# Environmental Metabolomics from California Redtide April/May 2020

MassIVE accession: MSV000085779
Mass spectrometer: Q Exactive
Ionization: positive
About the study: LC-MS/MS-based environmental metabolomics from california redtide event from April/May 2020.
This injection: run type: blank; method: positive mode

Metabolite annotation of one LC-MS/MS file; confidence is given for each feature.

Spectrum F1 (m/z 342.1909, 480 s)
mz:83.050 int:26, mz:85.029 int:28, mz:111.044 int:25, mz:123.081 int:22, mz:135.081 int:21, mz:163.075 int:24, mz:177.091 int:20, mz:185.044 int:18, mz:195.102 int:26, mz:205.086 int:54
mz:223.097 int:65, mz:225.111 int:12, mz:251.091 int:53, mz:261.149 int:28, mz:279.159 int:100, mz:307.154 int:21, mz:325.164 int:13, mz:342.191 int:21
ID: C17H28NO6+; most likely C17H24O6 as [M+NH4]+. No structure assigned.
Assigned peaks: 342.191 precursor | 307.154 C17H23O5+ loss of H2O + NH3 | 279.159 C16H23O4+ loss of CH5NO2 | 261.149 C16H21O3+ loss of CH7NO3 | 223.097 C12H15O4+ loss of C5H13NO2 | 195.102 C11H15O3+ loss of C6H13NO3 | 185.044 C8H9O5+ loss of C9H19NO | 177.091 C11H13O2+ loss of C6H15NO4 | 163.075 C10H11O2+ loss of C7H17NO4 | 135.081 C9H11O+ | 111.044 C6H7O2+ | 85.029 C4H5O2+ | 83.050 C5H7O+

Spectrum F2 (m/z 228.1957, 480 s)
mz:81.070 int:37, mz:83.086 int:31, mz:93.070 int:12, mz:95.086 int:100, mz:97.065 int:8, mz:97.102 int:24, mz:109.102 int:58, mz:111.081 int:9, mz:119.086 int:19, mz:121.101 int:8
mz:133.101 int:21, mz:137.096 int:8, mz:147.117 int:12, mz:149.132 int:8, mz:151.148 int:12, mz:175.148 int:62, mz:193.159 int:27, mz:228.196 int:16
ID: Ion formula C13H26NO2+; adduct and structure open. Likely class: Fatty Acyls.
Assigned peaks: 228.196 precursor | 193.159 C13H21O+ loss of H2O + NH3 | 175.148 C13H19+ loss of 2 H2O + NH3 | 151.148 C11H19+ loss of C2H7NO2 | 149.132 C11H17+ loss of C2H9NO2 | 147.117 C11H15+ loss of C2H11NO2 | 133.101 C10H13+ loss of C3H13NO2 | 119.086 C9H11+ loss of C4H15NO2 | 111.081 C7H11O+ loss of C6H15NO | 109.102 C8H13+ loss of C5H13NO2 | 97.102 C7H13+ loss of C6H13NO2 | 97.065 C6H9O+ loss of C7H17NO | 95.086 C7H11+ loss of C6H15NO2 | 93.070 C7H9+ loss of C6H17NO2 | 83.086 C6H11+ loss of C7H15NO2 | 81.070 C6H9+ loss of C7H17NO2

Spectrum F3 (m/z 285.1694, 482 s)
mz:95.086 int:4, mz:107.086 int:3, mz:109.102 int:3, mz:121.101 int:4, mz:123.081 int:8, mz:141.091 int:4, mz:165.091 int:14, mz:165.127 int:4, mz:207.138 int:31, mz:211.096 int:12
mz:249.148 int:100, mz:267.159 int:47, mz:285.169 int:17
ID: C15H25O5+; most likely C15H24O5 as [M+H]+. No structure assigned.
Assigned peaks: 285.169 precursor | 267.159 C15H23O4+ loss of H2O | 249.148 C15H21O3+ loss of 2 H2O | 211.096 C11H15O4+ loss of C4H10O | 207.138 C13H19O2+ loss of C2H6O3 | 165.091 C10H13O2+ loss of C5H12O3 | 141.091 C8H13O2+ loss of C7H12O3 | 95.086 C7H11+ loss of C8H14O5
Chance of each structure for C15H24O5 [M+H]+: 0.15 Dihydroartemisinin, CC1CCC2C(C)C(O)OC3OC4(C)CCC1C32OO4 | 0.03 CC(C)(C)C1(O)CC2OCCC23COC2OCC(O)C231 | 0.82 not listed
